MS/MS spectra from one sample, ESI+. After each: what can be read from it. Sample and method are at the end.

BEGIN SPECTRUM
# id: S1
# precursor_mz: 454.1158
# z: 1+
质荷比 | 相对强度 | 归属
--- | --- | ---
104.0263 | 78 | C4H7ClN+
115.0868 | 471 | C5H11N2O+
140.0034 | 30 | 
143.0820 | 422 | C6H11N2O2+
144.0844 | 30 | 
155.0344 | 33 | 
222.0775 | 39 | 
240.0428 | 32 | 
258.0534 | 47 | C11H13ClNO4+
263.1401 | 33 | 
276.0198 | 91 | C11H12Cl2NO3+
278.0163 | 36 | 
286.0491 | 40 | 
294.0302 | 308 | C11H14Cl2NO4+
296.0277 | 111 | C8H11ClN3O7+
312.0409 | 999 | C11H16Cl2NO5+
313.0445 | 130 | 
314.0378 | 382 | 
322.0268 | 75 | C12H14Cl2NO5+
324.0231 | 30 | 
365.0673 | 60 | C14H19Cl2N2O5+ loss of C3H7NO2
366.0525 | 41 | C14H18Cl2NO6+ loss of C3H8N2O
383.0774 | 569 | C14H21Cl2N2O6+ loss of C3H5NO
384.0814 | 91 | 
385.0746 | 220 | 
436.1046 | 134 | C17H24Cl2N3O6+ loss of H2O
438.1025 | 58 | 
454.1144 | 915 | C17H26Cl2N3O7+ (precursor)
END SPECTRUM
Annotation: Likely formula C17H25Cl2N3O7 ([M+H]+, ion C17H26Cl2N3O7+). Confidence 0.99. Retention time: 144 s.
Structure candidates for C17H25Cl2N3O7 [M+H]+, most likely first: CC(N)C(=O)NC(C)C(=O)NC1C2C(=C(O)OC1(C)C(Cl)Cl)C(=O)CC(O)C2O (in silico), p=0.09; CC(N)C(=O)CC(NC1C2C(C(=O)CC(O)C2O)C(=O)OC1(C)C(Cl)Cl)C(N)=O, p=0.08; none of these, p=0.83

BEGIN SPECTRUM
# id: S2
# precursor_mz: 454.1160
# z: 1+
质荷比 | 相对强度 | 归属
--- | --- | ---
104.0263 | 75 | C4H7ClN+
115.0866 | 473 | C5H11N2O+
116.0710 | 31 | 
139.0868 | 31 | 
143.0816 | 393 | C6H11N2O2+
215.1392 | 31 | 
222.0774 | 38 | 
240.0424 | 30 | 
258.0538 | 45 | C11H13ClNO4+
263.1389 | 44 | C14H19N2O3+
276.0194 | 86 | C11H12Cl2NO3+
278.0165 | 33 | 
286.0477 | 40 | 
294.0298 | 288 | C11H14Cl2NO4+
295.0327 | 35 | 
296.0269 | 104 | C8H11ClN3O7+
312.0403 | 999 | C11H16Cl2NO5+
313.0431 | 117 | 
314.0377 | 361 | 
322.0250 | 74 | C12H14Cl2NO5+
365.0659 | 53 | C14H19Cl2N2O5+ loss of C3H7NO2
366.0529 | 38 | 
383.0771 | 559 | C14H21Cl2N2O6+ loss of C3H5NO
384.0806 | 83 | 
385.0748 | 205 | 
436.1028 | 132 | C17H24Cl2N3O6+ loss of H2O
438.1011 | 62 | 
454.1140 | 882 | C17H26Cl2N3O7+ (precursor)
END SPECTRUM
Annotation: Likely formula C17H25Cl2N3O7 ([M+H]+, ion C17H26Cl2N3O7+). Confidence 0.99. Retention time: 145 s.
Structure candidates for C17H25Cl2N3O7 [M+H]+, most likely first: CC(N)C(=O)NC(C)C(=O)NC1C2C(=C(O)OC1(C)C(Cl)Cl)C(=O)CC(O)C2O (in silico), p=0.09; CC(N)C(=O)CC(NC1C2C(C(=O)CC(O)C2O)C(=O)OC1(C)C(Cl)Cl)C(N)=O, p=0.08; none of these, p=0.83

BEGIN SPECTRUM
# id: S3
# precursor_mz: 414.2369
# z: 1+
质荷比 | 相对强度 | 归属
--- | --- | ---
70.0648 | 264 | C4H8N+
83.0598 | 40 | C4H7N2+
84.0448 | 123 | C4H6NO+
86.0963 | 457 | C5H12N+
101.0718 | 78 | C4H9N2O+
113.0714 | 106 | C5H9N2O+
116.0707 | 684 | C5H10NO2+
120.0812 | 95 | C8H10N+
127.0869 | 366 | C6H11N2O+
129.0664 | 55 | C5H9N2O2+
140.0818 | 218 | C6H10N3O+
141.0661 | 239 | C6H9N2O2+
155.0821 | 281 | C7H11N2O2+
158.0928 | 225 | C6H12N3O2+
168.0772 | 407 | C7H10N3O2+
169.0617 | 102 | C7H9N2O3+
186.0874 | 331 | C7H12N3O3+
229.1549 | 116 | C11H21N2O3+
236.1404 | 82 | C12H18N3O2+
263.1392 | 52 | C14H19N2O3+
271.1777 | 126 | C12H23N4O3+
281.1591 | 64 | 
282.1450 | 136 | C13H20N3O4+
299.1718 | 999 | C13H23N4O4+
300.1765 | 110 | 
302.1497 | 259 | C16H20N3O3+
396.2249 | 149 | C18H30N5O5+ loss of H2O
414.2344 | 315 | C18H32N5O6+ (precursor)
END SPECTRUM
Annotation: Likely formula C18H31N5O6 ([M+H]+, ion C18H32N5O6+). Confidence 1.00. Retention time: 146 s.

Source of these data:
Source: Burkholderia thailandensis
Mass spectrometer: impact II
Preparation in this study: Ethyl acetate extraction of cultures (solid phase extraction C18 for Burkholderia); reverse phase C18 LC-MS on a Bruker impact II, positive electrospray; sulfadimethoxine internal standard.
Study design: Reference dataset of bacterial culture extracts contributed to the microbeMASST library. It includes Burkholderia thailandensis isolates grown in culture and Vibrio coralliilyticus and Pseudoalteromonas strains isolated from coral. Culture medium blanks are included.
Extract: ethyl acetate (100%)
Material: bacterial culture extract
